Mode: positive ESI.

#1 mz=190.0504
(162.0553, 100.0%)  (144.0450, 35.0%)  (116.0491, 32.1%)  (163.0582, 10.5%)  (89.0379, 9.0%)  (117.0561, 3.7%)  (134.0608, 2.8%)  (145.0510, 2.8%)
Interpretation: Level 2: Kynurenic acid | C10H7NO3 | [M+H]+ | c1cccc2[nH]c(C(=O)O)cc(=O)c12 Alternative with the same formula: 1-oxo-1,2-dihydroisoquinoline-3-carboxylic acid (O=C(O)c1cc2ccccc2c(=O)[nH]1). Eluted at 3.6 min.
Peaks: 162.0553 = C9H8NO2+; 144.0450 = C9H6NO+; 134.0608 = C8H8NO+; 116.0491 = C8H6N+; 89.0379 = C7H5+

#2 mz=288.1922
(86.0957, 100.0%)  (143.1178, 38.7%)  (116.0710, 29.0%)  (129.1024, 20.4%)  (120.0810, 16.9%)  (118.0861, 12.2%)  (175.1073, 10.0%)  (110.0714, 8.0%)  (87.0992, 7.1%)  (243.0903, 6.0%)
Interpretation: C13H26N3O4+; most likely C13H25N3O4 as [M+H]+. No structure assigned. Eluted at 3.7 min.
Peaks: 175.1073 = C7H15N2O3+; 143.1178 = C7H15N2O+; 129.1024 = C6H13N2O+; 120.0810 = C8H10N+; 118.0861 = C5H12NO2+; 116.0710 = C5H10NO2+; 110.0714 = C5H8N3+; 86.0957 = C5H12N+
Candidates for C13H25N3O4 [M+H]+, with the chance of each: Leu-Gly-Val, CC(C)CC(N)C(=O)NCC(=O)NC(C(=O)O)C(C)C 28%; Ile-Gly-Val, CCC(C)C(N)C(=O)NCC(=O)NC(C(=O)O)C(C)C 17%; not listed 55%

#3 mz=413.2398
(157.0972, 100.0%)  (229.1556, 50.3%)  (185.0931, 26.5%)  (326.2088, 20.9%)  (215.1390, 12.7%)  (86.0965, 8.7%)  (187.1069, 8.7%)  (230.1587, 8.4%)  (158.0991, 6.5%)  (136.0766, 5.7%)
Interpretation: C19H33N4O6+; most likely C19H32N4O6 as [M+H]+. No structure assigned. Class: Polypeptides. Eluted at 3.7 min.
Peaks: 229.1556 = C11H21N2O3+; 215.1390 = C10H19N2O3+; 187.1069 = C8H15N2O3+; 157.0972 = C7H13N2O2+; 86.0965 = C5H12N+
Candidates for C19H32N4O6 [M+H]+, with the chance of each: CCC(C)C(NC(=O)C1CCCN1C(=O)C1CCCN1C(=O)C(N)CO)C(=O)O (in silico) 7%; CC(C)CC(NC(=O)C1CCCN1C(=O)C1CCCN1C(=O)C(N)CO)C(=O)O (in silico) 6%; not listed 87%

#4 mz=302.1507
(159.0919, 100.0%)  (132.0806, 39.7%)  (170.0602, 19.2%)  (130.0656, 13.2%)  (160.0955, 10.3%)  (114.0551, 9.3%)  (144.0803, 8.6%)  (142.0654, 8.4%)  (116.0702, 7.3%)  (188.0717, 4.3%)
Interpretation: [M+H]+ of C16H19N3O3. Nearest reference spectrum trp-pro, NC(Cc1c[nH]c2ccccc12)C(=O)N1CCCC1C(=O)O; the fit is partial, so an isomer is as likely. Eluted at 3.9 min.
Peaks: 170.0602 = C11H8NO+; 159.0919 = C10H11N2+; 144.0803 = C10H10N+; 132.0806 = C9H10N+

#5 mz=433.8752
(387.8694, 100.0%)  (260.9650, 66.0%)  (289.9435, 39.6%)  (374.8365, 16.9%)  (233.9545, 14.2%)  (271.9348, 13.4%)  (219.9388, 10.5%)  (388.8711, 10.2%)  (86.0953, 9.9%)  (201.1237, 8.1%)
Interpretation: The ion is C14H10BrClNO2S3+. Class: Carboxylic acids and derivatives. Eluted at 3.9 min.
Peaks: 387.8694 = C13H8BrClNS3+; 374.8365 = C12H5BrClOS3+; 233.9545 = C10H5BrNO+

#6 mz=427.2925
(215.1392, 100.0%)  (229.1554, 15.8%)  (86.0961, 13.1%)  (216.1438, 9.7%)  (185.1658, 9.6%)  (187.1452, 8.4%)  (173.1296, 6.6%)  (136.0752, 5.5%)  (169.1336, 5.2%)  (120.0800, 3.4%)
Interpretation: C21H39N4O5+; most likely C21H38N4O5 as [M+H]+. No structure assigned. Eluted at 3.9 min.
Peaks: 229.1554 = C11H21N2O3+; 215.1392 = C10H19N2O3+; 185.1658 = C10H21N2O+; 169.1336 = C9H17N2O+; 136.0752 = C8H10NO+; 86.0961 = C5H12N+
Candidates for C21H38N4O5 [M+H]+, with the chance of each: CC(C)CC(NC(=O)C(N)C(C)C)C(=O)N1CCCC1C(=O)NC(C(=O)O)C(C)C 7%; CCC(C)C(NC(=O)C(N)C(C)C)C(=O)N1CCCC1C(=O)NC(C(=O)O)C(C)C (in silico) 3%; CC(C)CC(N)C(=O)NC(C(=O)N1CCCC1C(=O)NC(C(=O)O)C(C)C)C(C)C (in silico) 3%; not listed 87%

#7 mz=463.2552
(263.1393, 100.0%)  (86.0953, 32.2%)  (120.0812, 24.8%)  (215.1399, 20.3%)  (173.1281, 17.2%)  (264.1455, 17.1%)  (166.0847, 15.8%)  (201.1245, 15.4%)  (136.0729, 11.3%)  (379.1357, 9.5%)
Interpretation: C23H35N4O6+; most likely C23H34N4O6 as [M+H]+. No structure assigned. Eluted at 4.2 min.
Peaks: 263.1393 = C14H19N2O3+; 215.1399 = C10H19N2O3+; 173.1281 = C8H17N2O2+; 166.0847 = C7H10N4O+•; 120.0812 = C8H10N+
Candidates for C23H34N4O6 [M+H]+, with the chance of each: CC(C)CC(N)C(=O)NC(CO)C(=O)N1CCCC1C(=O)NC(Cc1ccccc1)C(=O)O (in silico) 5%; CCC(C)C(N)C(=O)NC(CO)C(=O)N1CCCC1C(=O)NC(Cc1ccccc1)C(=O)O (in silico) 5%; not listed 90%

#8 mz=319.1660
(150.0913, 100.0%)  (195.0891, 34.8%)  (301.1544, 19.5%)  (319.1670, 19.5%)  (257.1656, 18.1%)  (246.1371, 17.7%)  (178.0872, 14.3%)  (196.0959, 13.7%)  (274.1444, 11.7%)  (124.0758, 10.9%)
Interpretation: The ion is C17H23N2O4+. Eluted at 4.3 min.
Peaks: 319.1670 = C17H23N2O4+ precursor; 301.1544 = C17H21N2O3+; 274.1444 = C16H20NO3+; 257.1656 = C16H21N2O+; 246.1371 = C14H18N2O2+•; 196.0959 = C10H14NO3+; 195.0891 = C10H13NO3+•; 150.0913 = C9H12NO+; 124.0758 = C7H10NO+

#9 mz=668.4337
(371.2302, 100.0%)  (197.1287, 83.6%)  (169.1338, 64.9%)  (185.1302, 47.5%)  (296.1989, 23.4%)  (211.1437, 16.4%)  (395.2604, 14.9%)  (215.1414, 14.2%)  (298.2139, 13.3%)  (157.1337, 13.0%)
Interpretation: C32H58N7O8+; most likely C32H57N7O8 as [M+H]+. No structure assigned. Class: Polypeptides. Eluted at 4.4 min.
Peaks: 395.2604 = C15H35N6O6+; 215.1414 = C13H17N3+•; 211.1437 = C11H19N2O2+; 197.1287 = C10H17N2O2+; 169.1338 = C9H17N2O+; 157.1337 = C8H17N2O+

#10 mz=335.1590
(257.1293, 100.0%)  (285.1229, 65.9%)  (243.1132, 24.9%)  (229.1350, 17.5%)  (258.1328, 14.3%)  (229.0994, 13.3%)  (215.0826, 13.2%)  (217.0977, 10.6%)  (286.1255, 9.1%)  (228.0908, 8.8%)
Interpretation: C17H23N2O5+; most likely C17H22N2O5 as [M+H]+. No structure assigned. Eluted at 4.7 min.
Peaks: 285.1229 = C16H17N2O3+; 257.1293 = C15H17N2O2+; 243.1132 = C14H15N2O2+; 217.0977 = C12H13N2O2+; 215.0826 = C12H11N2O2+

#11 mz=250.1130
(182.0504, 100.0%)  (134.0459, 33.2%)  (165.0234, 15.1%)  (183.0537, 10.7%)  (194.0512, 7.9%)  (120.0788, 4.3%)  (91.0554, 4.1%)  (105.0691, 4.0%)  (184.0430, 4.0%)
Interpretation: C11H16N5S+; most likely C11H15N5S as [M+H]+. No structure assigned. Class: Imidazopyrimidines. Eluted at 5.2 min.
Peaks: 182.0504 = C6H8N5S+; 165.0234 = C6H5N4S+; 134.0459 = C5H4N5+; 105.0691 = C8H9+
Candidates for C11H15N5S [M+H]+, with the chance of each: N-(3-methylbut-2-enyl)-2-methylsulfanyl-7H-purin-6-amine, CSc1nc(NCC=C(C)C)c2[nH]cnc2n1 34%; not listed 66%

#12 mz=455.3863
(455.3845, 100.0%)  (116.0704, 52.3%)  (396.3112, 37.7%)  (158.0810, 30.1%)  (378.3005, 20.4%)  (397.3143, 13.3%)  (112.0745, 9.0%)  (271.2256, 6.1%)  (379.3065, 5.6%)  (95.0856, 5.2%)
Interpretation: The ion is C26H51N2O4+. Class: Carboxylic acids and derivatives. Eluted at 5.9 min.
Peaks: 455.3845 = C26H51N2O4+ precursor; 396.3112 = C23H42NO4+; 378.3005 = C23H40NO3+; 271.2256 = C16H31O3+; 158.0810 = C7H12NO3+; 116.0704 = C5H10NO2+; 95.0856 = C7H11+

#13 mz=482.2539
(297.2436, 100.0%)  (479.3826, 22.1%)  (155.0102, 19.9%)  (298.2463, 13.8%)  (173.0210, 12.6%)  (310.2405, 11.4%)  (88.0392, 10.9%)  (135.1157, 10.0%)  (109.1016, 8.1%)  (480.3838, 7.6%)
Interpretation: Formula C21H40NO9P ([M+H]+), rings plus double bonds: 3. No structure assigned. Eluted at 6.0 min.
Peaks: 297.2436 = C18H33O3+; 173.0210 = C3H10O6P+; 155.0102 = C3H8O5P+; 135.1157 = C10H15+; 109.1016 = C8H13+; 88.0392 = C3H6NO2+

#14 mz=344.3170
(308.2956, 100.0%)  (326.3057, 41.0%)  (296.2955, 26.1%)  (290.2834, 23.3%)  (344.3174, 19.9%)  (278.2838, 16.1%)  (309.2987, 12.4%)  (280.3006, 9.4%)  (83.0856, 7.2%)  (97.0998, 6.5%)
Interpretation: C20H42NO3+; most likely C20H41NO3 as [M+H]+. No structure assigned. Eluted at 6.1 min.
Peaks: 344.3174 = C20H42NO3+ precursor; 326.3057 = C20H40NO2+; 308.2956 = C20H38NO+; 296.2955 = C19H38NO+; 290.2834 = C20H36N+; 280.3006 = C19H38N+; 278.2838 = C19H36N+; 83.0856 = C6H11+

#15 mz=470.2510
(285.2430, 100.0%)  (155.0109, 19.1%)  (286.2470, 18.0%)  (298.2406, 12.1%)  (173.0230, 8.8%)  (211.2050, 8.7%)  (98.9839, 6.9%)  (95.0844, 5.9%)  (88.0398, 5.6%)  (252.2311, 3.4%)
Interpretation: The ion is C20H41NO9P+. Class: Glycerophospholipids. Eluted at 6.1 min.
Peaks: 285.2430 = C17H33O3+; 211.2050 = C14H27O+; 155.0109 = C3H8O5P+; 98.9839 = H4O4P+; 88.0398 = C3H6NO2+

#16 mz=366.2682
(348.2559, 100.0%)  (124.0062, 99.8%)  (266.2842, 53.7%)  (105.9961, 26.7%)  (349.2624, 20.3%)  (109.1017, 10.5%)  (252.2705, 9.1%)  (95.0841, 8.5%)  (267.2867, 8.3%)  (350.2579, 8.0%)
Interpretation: C18H40NO4S+; most likely C18H39NO4S as [M+H]+. No structure assigned. Class: Organic sulfonic acids and derivatives. Eluted at 6.5 min.
Peaks: 348.2559 = C18H38NO3S+; 266.2842 = C18H36N+; 124.0062 = C2H6NO3S+; 109.1017 = C8H13+; 105.9961 = C2H4NO2S+
Candidates for C18H39NO4S [M+H]+, with the chance of each: 2-amino-3-hydroxy-octadecane-1-sulfonate, CCCCCCCCCCCCCCCC(O)C(N)CS(=O)(=O)O 49%; not listed 51%

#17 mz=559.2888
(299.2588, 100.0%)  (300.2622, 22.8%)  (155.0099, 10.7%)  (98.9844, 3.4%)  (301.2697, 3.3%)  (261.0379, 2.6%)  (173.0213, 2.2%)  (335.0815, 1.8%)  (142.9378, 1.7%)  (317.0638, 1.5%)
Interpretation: The ion is C24H48O12P+. Eluted at 6.5 min.
Peaks: 299.2588 = C18H35O3+; 155.0099 = C3H8O5P+

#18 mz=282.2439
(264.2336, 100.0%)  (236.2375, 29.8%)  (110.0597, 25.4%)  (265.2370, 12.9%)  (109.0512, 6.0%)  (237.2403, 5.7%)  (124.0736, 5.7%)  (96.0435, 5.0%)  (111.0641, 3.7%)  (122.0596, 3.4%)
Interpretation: The ion is C17H32NO2+. Eluted at 6.7 min.
Peaks: 264.2336 = C17H30NO+; 236.2375 = C16H30N+; 110.0597 = C6H8NO+; 96.0435 = C5H6NO+

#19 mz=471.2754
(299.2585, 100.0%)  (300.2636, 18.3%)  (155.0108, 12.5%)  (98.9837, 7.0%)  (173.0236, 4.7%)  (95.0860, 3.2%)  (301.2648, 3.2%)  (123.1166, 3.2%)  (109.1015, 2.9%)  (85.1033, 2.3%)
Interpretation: Lipid LPG 15:0 (C21H43O9P, [M+H]+); chains and positions are not fixed. Eluted at 6.9 min.
Peaks: 299.2585 = C18H35O3+; 155.0108 = C3H8O5P+; 98.9837 = H4O4P+

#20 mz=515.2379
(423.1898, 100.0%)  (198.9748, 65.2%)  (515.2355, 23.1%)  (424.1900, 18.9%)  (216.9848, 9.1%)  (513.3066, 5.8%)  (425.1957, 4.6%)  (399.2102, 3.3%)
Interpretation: Unassigned. Eluted at 6.9 min.

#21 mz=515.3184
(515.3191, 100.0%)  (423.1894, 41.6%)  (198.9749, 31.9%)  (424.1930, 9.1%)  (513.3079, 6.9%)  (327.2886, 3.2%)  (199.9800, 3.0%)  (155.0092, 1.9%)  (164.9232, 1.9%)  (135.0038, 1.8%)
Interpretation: Unknown. Eluted at 7.0 min.

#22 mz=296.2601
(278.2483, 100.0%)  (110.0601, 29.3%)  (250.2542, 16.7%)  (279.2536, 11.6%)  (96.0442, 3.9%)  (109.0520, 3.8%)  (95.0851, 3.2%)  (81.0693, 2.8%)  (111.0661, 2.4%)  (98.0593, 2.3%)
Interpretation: The ion is C18H34NO2+. Eluted at 7.1 min.
Peaks: 278.2483 = C18H32NO+; 250.2542 = C17H32N+; 110.0601 = C6H8NO+

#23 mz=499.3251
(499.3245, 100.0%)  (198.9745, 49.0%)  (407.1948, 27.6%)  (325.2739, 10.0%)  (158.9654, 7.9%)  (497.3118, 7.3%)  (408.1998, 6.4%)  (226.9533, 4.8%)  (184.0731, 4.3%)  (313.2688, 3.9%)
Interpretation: No annotation. Eluted at 7.3 min.

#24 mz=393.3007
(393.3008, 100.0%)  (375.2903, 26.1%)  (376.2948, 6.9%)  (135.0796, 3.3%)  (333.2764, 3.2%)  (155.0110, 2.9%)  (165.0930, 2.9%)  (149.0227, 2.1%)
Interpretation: C24H41O4+; most likely C24H40O4 as [M+H]+. No structure assigned. Eluted at 7.5 min.
Peaks: 393.3008 = C24H41O4+ precursor; 375.2903 = C24H39O3+; 149.0227 = C8H5O3+; 135.0796 = C9H11O+

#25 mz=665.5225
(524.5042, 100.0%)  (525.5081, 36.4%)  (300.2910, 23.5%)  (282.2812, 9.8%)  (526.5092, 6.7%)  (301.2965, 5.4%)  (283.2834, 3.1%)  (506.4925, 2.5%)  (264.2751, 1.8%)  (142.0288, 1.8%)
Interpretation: C35H74N2O7P+; most likely C35H73N2O7P as [M+H]+. No structure assigned. Eluted at 8.8 min.
Peaks: 524.5042 = C33H66NO3+; 300.2910 = C18H38NO2+

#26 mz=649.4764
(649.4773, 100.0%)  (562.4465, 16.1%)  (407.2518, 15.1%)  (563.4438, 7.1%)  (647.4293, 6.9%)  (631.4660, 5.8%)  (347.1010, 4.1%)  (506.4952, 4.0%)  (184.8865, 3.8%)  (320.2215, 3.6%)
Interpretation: C35H66N2NaO7+; most likely C35H66N2O7 as [M+Na]+. No structure assigned. Class: Carboxylic acids and derivatives. Eluted at 9.8 min.
Peaks: 649.4773 = C35H66N2NaO7+ precursor; 631.4660 = C35H64N2NaO6+; 563.4438 = C33H59N2O5+; 506.4952 = C33H64NO2+; 407.2518 = C20H36N2NaO5+; 320.2215 = C19H30NO3+
Candidates for C35H66N2O7 [M+Na]+, with the chance of each: CCCCCCCCCCCCCCC(=O)OC(CCCCCCC)CCCCCCC(=O)NCC(=O)NC(CO)C(=O)O 9%; CC(C)CCCCCCCCCCCC(=O)OC(CCCCCCCCCC(C)C)CC(=O)NCC(=O)NC(CO)C(=O)O (in silico) 7%; NAGlySer 14:0/16:0, CCCCCCCCCCCCCC(=O)OC(CCCCCCCC)CCCCCCC(=O)NCC(=O)NC(CO)C(=O)O 7%; CC(C)CCCCCCCCCCC(=O)OC(CCCCCCCCCCC(C)C)CC(=O)NCC(=O)NC(CO)C(=O)O (in silico) 5%; not listed 72%

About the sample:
Organism or sample type: Kyphosus vaigiensis
MS platform: maXis
Preparation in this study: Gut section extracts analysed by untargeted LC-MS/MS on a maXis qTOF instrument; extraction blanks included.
Setting: farmed
Material: hindgut
Treatment: Gracilaria diet
Title: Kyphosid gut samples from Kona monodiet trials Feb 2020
